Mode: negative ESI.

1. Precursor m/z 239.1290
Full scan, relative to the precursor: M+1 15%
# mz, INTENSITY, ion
78.9587, 3, 
95.0500, 4, 
96.9598, 5, 
101.0605, 13, C5H9O2-
102.9565, 4, 
109.0655, 5, C7H9O-
111.0813, 7, C7H11O-
125.0966, 2, 
138.0683, 7, 
139.0398, 21, C7H7O3-
154.0632, 36, C8H10O3-•
167.1437, 12, C11H19O- loss of C2O3
179.1075, 6, C11H15O2- loss of C2H4O2
182.0581, 4, 
193.0992, 4, 
195.1388, 100, C12H19O2- loss of CO2
217.0389, 2, 
223.0285, 4, 
239.1282, 2, precursor
Interpretation: Ion C13H19O4-, likely [M-H]- of C13H20O4; structure open. Estimated probability 0.97. Eluted at 9.6 min. Energy setting: 35.
Ranked candidates for C13H20O4 [M-H]-: CC(C)CC(=O)C1=C(O)C(CC(C)C)OC1=O 0.07; CC(C)(C)C(=O)C1(O)OC(=O)C=C1C(C)(C)C (in silico) 0.07; none of these 0.86

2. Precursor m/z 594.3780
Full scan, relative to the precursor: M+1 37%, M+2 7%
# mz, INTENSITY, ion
78.9587, 8, O3P-
121.0291, 3, 
152.9954, 4, C3H6O5P-
168.0427, 3, 
224.0690, 9, C7H15NO5P-
242.0793, 2, 
279.2328, 4, 
309.2797, 100, C20H37O2-
534.3561, 31, C27H53NO7P- loss of C2H4O2
Interpretation: Fragments are those of a lysophosphatidylcholine. Mass fits LPC 20:1, C28H56NO7P, as [M+HCOO]-. Eluted at 10.3 min. Energy setting: 35.

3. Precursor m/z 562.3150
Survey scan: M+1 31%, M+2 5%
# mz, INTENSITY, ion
78.9588, 11, O3P-
152.9954, 3, 
168.0426, 3, 
224.0691, 12, C7H15NO5P-
242.0796, 3, 
277.2171, 100, C18H29O2-
502.2936, 45, C25H45NO7P- loss of C2H4O2
Interpretation: Level 3: LPC 18:3 | C26H48NO7P | [M+HCOO]-. The chain is known only by its carbons and double bonds. Eluted at 10.6 min. Energy setting: 35.

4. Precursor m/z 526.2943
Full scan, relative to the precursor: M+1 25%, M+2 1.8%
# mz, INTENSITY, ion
59.0135, 4, 
73.0405, 4, 
78.9587, 12, O3P-
89.0241, 54, C3H5O3-
90.0273, 3, 
96.0088, 24, C4H2NO2-
110.0242, 3, 
127.0508, 4, 
128.0351, 4, 
139.0508, 3, 
140.0116, 4, 
145.0614, 10, 
152.9955, 18, C3H6O5P-
196.0372, 3, 
198.0892, 3, 
214.0485, 10, C5H13NO6P-
242.0782, 4, 
283.2391, 7, 
285.2586, 8, C21H33-
329.2144, 3, 
329.2483, 100, C22H33O2-
330.2518, 2, 
Interpretation: Fragments are those of a lysophosphatidylethanolamine. Mass fits LPE 22:5, C27H46NO7P, as [M-H]-. Eluted at 10.4 min. Energy setting: 35.

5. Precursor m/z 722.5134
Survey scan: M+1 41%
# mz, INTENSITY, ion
59.0136, 4, 
78.9587, 16, O3P-
140.0115, 7, C2H7NO4P-
196.0377, 7, C5H11NO5P-
205.1958, 3, 
239.2379, 5, C16H31O-
259.2426, 10, C19H31-
303.2327, 100, C20H31O2-
321.2433, 2, 
418.2729, 5, C21H41NO5P-
436.2831, 14, C21H43NO6P-
722.5135, 7, precursor
Interpretation: Ion C41H73NO7P-, likely [M-H]- of C41H74NO7P; structure open. Class: Glycerophospholipids. Estimated probability 1.00. Eluted at 10.6 min. Energy setting: 35.

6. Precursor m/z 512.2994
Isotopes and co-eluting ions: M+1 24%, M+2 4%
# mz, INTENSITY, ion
78.9588, 7, O3P-
152.9955, 2, 
168.0428, 2, 
224.0691, 8, C7H15NO5P-
227.2014, 100, C14H27O2-
452.2781, 50, C21H43NO7P- loss of C2H4O2
Interpretation: lysophosphatidylcholine; LPC 14:0; C22H46NO7P; [M+HCOO]-. Eluted at 10.5 min. Energy setting: 35.

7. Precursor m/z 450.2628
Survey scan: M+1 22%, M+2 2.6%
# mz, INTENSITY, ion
78.9587, 10, O3P-
140.0114, 5, C2H7NO4P-
196.0377, 10, C5H11NO5P-
214.0484, 2, 
253.2171, 100, C16H29O2-
254.2204, 3, 
450.2624, 20, precursor
Interpretation: [M-H]- of LPE 16:1, C21H42NO7P (rule-based lipid annotation). Eluted at 10.7 min. Energy setting: 35.

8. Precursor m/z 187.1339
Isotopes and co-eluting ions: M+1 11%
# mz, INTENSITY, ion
107.0498, 3, 
139.1124, 6, C9H15O- loss of CH4O2
141.1281, 100, C9H17O- loss of CH2O2
149.9761, 3, 
149.9847, 3, 
187.1336, 70, precursor
Interpretation: Composition C10H19O3-; not identified further. Class: Fatty Acyls. Estimated probability 1.00. Eluted at 9.7 min. Energy setting: 35.

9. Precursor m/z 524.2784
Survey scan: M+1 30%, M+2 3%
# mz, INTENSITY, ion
59.0135, 8, C2H3O2-
78.9587, 35, O3P-
96.9692, 2, 
140.0114, 5, C2H7NO4P-
152.9955, 100, C3H6O5P-
171.0060, 2, 
196.0379, 4, 
214.0483, 10, C5H13NO6P-
229.1956, 5, C17H25-
283.2429, 31, C21H31-
327.2327, 67, C22H31O2-
437.2669, 25, 
524.2714, 11, precursor
Interpretation: LPE 22:6, C27H44NO7P, [M-H]-; lysophosphatidylethanolamine by its class-specific fragments. Double-bond position and branching are not determined. Eluted at 10.7 min. Energy setting: 35.

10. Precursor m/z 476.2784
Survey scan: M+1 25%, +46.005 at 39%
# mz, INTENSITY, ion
78.9587, 15, O3P-
140.0115, 3, 
152.9957, 2, 
196.0374, 3, 
214.0483, 2, 
279.2328, 100, C18H31O2-
408.2831, 2, 
476.2772, 14, precursor
Interpretation: [M-H]- of LPE 18:2, C23H44NO7P (rule-based lipid annotation). Double-bond position and branching are not determined. Eluted at 10.3 min. Energy setting: 35.

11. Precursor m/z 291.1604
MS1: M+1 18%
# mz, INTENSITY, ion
51.9377, 4, 
79.9571, 15, 
80.9650, 14, 
89.8891, 4, 
96.9598, 16, 
123.9349, 4, 
160.0890, 10, C11H12O-•
162.1049, 9, C11H14O-•
187.2247, 4, 
205.1596, 12, C14H21O- loss of C3H2O3
219.1746, 21, C15H23O- loss of C2O3
235.1699, 16, C15H23O2- loss of C2O2
247.1705, 13, C16H23O2- loss of CO2
263.1652, 70, C16H23O3- loss of CO
291.1603, 100, precursor
Interpretation: Ion C17H23O4-, likely [M-H]- of C17H24O4; structure open. Estimated probability 0.96. Eluted at 9.8 min. Energy setting: 35.
Ranked candidates for C17H24O4 [M-H]-: 3-(3,5-ditert-butyl-4-hydroxyphenyl)-2-oxopropanoic acid, CC(C)(C)c1cc(CC(=O)C(=O)O)cc(C(C)(C)C)c1O 0.28; none of these 0.72

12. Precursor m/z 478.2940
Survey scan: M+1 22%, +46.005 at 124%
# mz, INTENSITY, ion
78.9587, 7, O3P-
99.0814, 2, 
140.0116, 2, 
149.9849, 3, 
214.0479, 3, 
246.1950, 2, 
280.2355, 2, 
281.2485, 100, C18H33O2-
282.2520, 3, 
478.2935, 10, precursor
Interpretation: Level 3: LPE 18:1 | C23H46NO7P | [M-H]-. Eluted at 10.3 min. Energy setting: 35.

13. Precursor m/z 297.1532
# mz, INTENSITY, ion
79.9571, 1, 
170.0040, 1, 
183.0118, 52, C8H7O3S-
183.1387, 1, 
184.0197, 7, C8H8O3S-•
185.1179, 9, C10H17O3-
197.0276, 2, C9H9O3S-
197.1546, 1, 
198.0352, 1, 
279.2329, 2, 
297.1528, 100, precursor
Interpretation: Ion C16H25O3S-, likely [M-H]- of C16H26O3S; structure open. Estimated probability 0.98. Eluted at 10.7 min. Energy setting: 35.
Ranked candidates for C16H26O3S [M-H]-: 4-decan-3-ylbenzenesulfonic acid, CCCCCCCC(CC)c1ccc(S(=O)(=O)O)cc1 0.19; 4-decan-2-ylbenzenesulfonic acid, CCCCCCCCC(C)c1ccc(S(=O)(=O)O)cc1 0.07; 4-decylbenzenesulfonic acid, CCCCCCCCCCc1ccc(S(=O)(=O)O)cc1 0.05; 4-decan-5-ylbenzenesulfonic acid, CCCCCC(CCCC)c1ccc(S(=O)(=O)O)cc1 0.04; C10-LAS, CCCCCCC(CCC)c1ccc(S(=O)(=O)O)cc1 0.04; none of these 0.61

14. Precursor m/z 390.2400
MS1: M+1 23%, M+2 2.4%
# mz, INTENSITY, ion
100.0765, 3, C5H10NO-
101.0605, 1, C5H9O2-
175.0146, 13, 
232.0856, 2, C12H12N2O3-•
248.1038, 6, C12H14N3O3-
255.2329, 2, 
289.1552, 1, C16H21N2O3-
305.1741, 5, 
321.0656, 1, 
372.2289, 9, C21H30N3O3- loss of H2O
390.2395, 100, precursor
Interpretation: Composition C21H32N3O4-; not identified further. Estimated probability 0.91. Eluted at 9.9 min. Energy setting: 35.

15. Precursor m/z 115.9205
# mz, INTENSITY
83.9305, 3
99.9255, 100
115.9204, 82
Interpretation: No annotation. Eluted at 9.6 min. Energy setting: 35.

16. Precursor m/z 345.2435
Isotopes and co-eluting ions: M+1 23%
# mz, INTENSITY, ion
59.0136, 34, C2H3O2-
71.0136, 5, C3H3O2-
111.0812, 8, C7H11O-
121.0655, 21, C8H9O-
121.1020, 5, C9H13-
147.1179, 4, C11H15-
149.1332, 10, C11H17-
175.1488, 4, C13H19-
203.1802, 19, C15H23-
207.1388, 32, C13H19O2-
221.1548, 4, C14H21O2-
229.1962, 8, C17H25-
235.1331, 4, C14H19O3-
236.1418, 5, 
247.1701, 76, C16H23O2- loss of C6H10O
249.1860, 7, C16H25O2- loss of C6H8O
275.1650, 17, C17H23O3- loss of C5H10
276.1726, 10, C17H24O3-•
283.2430, 40, C21H31- loss of CH2O3
303.2323, 7, C20H31O2- loss of C2H2O
327.2327, 80, C22H31O2- loss of H2O
345.2433, 100, precursor
Interpretation: Lipid FA 22:5;O (C22H34O3, [M-H]-); chains and positions are not fixed. Estimated probability 0.93. Eluted at 10.7 min. Energy setting: 35.

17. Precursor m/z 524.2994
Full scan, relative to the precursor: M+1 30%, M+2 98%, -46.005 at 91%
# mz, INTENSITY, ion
59.0135, 2, 
78.9587, 34, O3P-
96.9694, 3, 
152.9955, 100, C3H6O5P-
171.0061, 3, C3H8O6P-
214.0490, 3, 
283.2431, 9, 
283.2636, 2, C18H35O2-
327.2325, 18, 
437.2670, 26, C21H42O7P- loss of C3H5NO2
524.2966, 7, precursor
Interpretation: [M-H]- of LPS 18:0, C24H48NO9P; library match, given at the level the spectrum supports. Branching and the place of the chain on the backbone are not determined. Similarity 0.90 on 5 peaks. Eluted at 10.7 min. Energy setting: 35.

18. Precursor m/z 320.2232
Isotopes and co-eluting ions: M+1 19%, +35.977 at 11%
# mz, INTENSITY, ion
58.0295, 3, 
59.0113, 2, 
72.0452, 4, C3H6NO-
82.0294, 4, C4H4NO-
100.0401, 82, C4H6NO2-
102.0557, 36, C4H8NO2-
116.9279, 2, 
125.0174, 2, 
146.9607, 3, 
174.9559, 4, 
188.1658, 2, 
215.2078, 2, 
249.0608, 2, 
297.1533, 2, 
320.2227, 100, precursor
Interpretation: Ion C19H30NO3-, likely [M-H]- of C19H31NO3; structure open. Class: Benzene and substituted derivatives. Estimated probability 0.98. Eluted at 9.7 min. Energy setting: 35.
Ranked candidates for C19H31NO3 [M-H]-: CC(C)(C)c1cc(CCC(=O)NCCO)cc(C(C)(C)C)c1O 0.49; none of these 0.51

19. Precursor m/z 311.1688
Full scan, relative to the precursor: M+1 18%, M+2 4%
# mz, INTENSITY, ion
170.0040, 1, 
183.0119, 48, C8H7O3S-
184.0198, 6, C8H8O3S-•
197.0274, 2, C9H9O3S-
197.1180, 1, 
198.0352, 1, 
211.1337, 3, C12H19O3-
293.2119, 3, 
311.1684, 100, precursor
Interpretation: Composition C17H27O3S-; not identified further. Class: Benzene and substituted derivatives. Estimated probability 1.00. Eluted at 10.0 min. Energy setting: 35.

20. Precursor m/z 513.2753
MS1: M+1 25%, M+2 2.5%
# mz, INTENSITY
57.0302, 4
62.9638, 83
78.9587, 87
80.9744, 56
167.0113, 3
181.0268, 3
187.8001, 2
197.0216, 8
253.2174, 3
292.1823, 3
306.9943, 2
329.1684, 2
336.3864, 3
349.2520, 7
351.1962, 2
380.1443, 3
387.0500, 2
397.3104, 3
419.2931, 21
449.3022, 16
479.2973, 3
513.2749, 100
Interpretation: Unassigned. Eluted at 10.7 min. Energy setting: 35.

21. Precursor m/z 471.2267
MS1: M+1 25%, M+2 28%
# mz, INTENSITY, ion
59.0136, 33, C2H3O2-
62.9638, 4, 
88.9807, 3, 
96.9598, 47, 
100.9331, 3, 
112.9856, 3, 
123.9300, 3, 
144.1409, 3, 
157.0612, 4, 
205.1594, 7, C14H21O-
233.1907, 3, 
277.1806, 100, C17H25O3-
435.2495, 77, C23H35N2O6- loss of HCl
Interpretation: Ion C23H36ClN2O6-, likely [M+Cl]- of C23H36N2O6; structure open. Class: Carboxylic acids and derivatives. Estimated probability 0.94. Eluted at 9.8 min. Energy setting: 35.
Ranked candidates for C23H36N2O6 [M+Cl]-: CC(C)(C)c1cc(CCC(=O)OCCNC(=O)C(=O)NCCO)cc(C(C)(C)C)c1O (in silico) 0.21; none of these 0.79

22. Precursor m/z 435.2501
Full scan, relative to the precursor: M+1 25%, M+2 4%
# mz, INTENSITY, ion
59.0136, 20, C2H3O2-
86.0245, 2, 
157.0617, 3, 
205.1597, 8, C14H21O-
233.1910, 6, C16H25O-
277.1809, 100, C17H25O3-
278.1843, 2, 
435.2500, 25, precursor
Interpretation: Ion C23H35N2O6-, likely [M-H]- of C23H36N2O6; structure open. Class: Carboxylic acids and derivatives. Estimated probability 0.97. Eluted at 9.8 min. Energy setting: 35.
Ranked candidates for C23H36N2O6 [M-H]-: CC(C)(C)c1cc(CCC(=O)OCCNC(=O)C(=O)NCCO)cc(C(C)(C)C)c1O (in silico) 0.22; none of these 0.78

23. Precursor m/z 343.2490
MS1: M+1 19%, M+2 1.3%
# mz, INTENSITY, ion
297.2430, 16, C18H33O3- loss of CH2O2
315.2538, 100, C18H35O4- loss of CO
343.2486, 7, precursor
Interpretation: Composition C19H35O5-; not identified further. Class: Fatty Acyls. Estimated probability 1.00. Eluted at 10.2 min. Energy setting: 35.

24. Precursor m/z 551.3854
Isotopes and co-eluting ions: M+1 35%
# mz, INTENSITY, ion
73.0404, 100, C2H5N2O-
115.0509, 80, C4H7N2O2-
259.1703, 3, C17H23O2-
291.2074, 7, C17H27N2O2-
333.2181, 48, C19H29N2O3-
551.3848, 56, precursor
Interpretation: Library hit: Antioxidant 1024; C34H52N2O4; [M-H]-; CC(C)(C)c1cc(CCC(=O)NNC(=O)CCc2cc(C(C)(C)C)c(O)c(C(C)(C)C)c2)cc(C(C)(C)C)c1O. A positional isomer or stereoisomer could give the same spectrum. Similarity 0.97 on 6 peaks. Eluted at 10.8 min. Energy setting: 35.

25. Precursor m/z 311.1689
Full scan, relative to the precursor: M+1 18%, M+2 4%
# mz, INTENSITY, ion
170.0040, 1, 
183.0119, 37, C8H7O3S-
184.0198, 5, C8H8O3S-•
197.0275, 1, C9H9O3S-
198.0354, 1, 
311.1685, 100, precursor
Interpretation: Composition C17H27O3S-; not identified further. Class: Benzene and substituted derivatives. Estimated probability 1.00. Eluted at 10.8 min. Energy setting: 35.

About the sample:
Source: Homo sapiens
Instrument: Thermo Fusion Tribrid Orbitrap
Clinical group: ulcerative colitis
Material: colon biopsy
Treatment: before FMT-AID
Run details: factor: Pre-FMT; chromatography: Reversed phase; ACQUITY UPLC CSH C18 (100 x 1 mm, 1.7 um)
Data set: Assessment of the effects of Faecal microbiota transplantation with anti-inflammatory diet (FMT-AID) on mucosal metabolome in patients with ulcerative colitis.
